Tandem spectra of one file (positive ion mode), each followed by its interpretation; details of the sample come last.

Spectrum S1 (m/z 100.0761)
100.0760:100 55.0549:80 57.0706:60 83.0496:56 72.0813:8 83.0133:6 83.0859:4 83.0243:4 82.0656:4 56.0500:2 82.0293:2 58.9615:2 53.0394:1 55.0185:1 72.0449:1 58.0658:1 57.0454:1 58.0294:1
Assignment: Fragment formulas: 57.0706 C4H9+, 55.0549 C4H7+. The ion is C5H10NO+. Confidence 1.00. RT = 3.9 min

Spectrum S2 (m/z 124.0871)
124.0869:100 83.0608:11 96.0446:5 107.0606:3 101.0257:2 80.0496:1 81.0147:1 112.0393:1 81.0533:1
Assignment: Main product ions: 107.0606 C6H7N2+, 83.0608 C4H7N2+, 80.0496 C5H6N+. The ion is C6H10N3+. Class: Diazines. Confidence 1.00. RT = 3.9 min

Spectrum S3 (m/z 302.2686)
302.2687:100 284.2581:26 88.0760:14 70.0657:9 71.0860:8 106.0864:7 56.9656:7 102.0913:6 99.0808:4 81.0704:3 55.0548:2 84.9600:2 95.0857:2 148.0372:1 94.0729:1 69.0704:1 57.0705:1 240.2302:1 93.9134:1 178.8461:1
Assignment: Main product ions: 284.2581 C17H34NO2+, 99.0808 C6H11O+, 71.0860 C5H11+. The ion is C17H36NO3+. Confidence 0.98. RT = 4.2 min

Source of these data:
MS platform: Q Exactive Plus
Study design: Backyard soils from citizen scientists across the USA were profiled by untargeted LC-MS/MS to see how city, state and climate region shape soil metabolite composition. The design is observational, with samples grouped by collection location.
Sample: material: backyard soil; extract: methanol/dichloromethane/ethyl acetate/acetonitrile 1:1:1:1; state: CA; method: C18 reverse phase, positive mode, Q Exactive Plus; setting: city: Ladera Ranch
Dataset: Universtiy of Oklahoma USA soils 2019
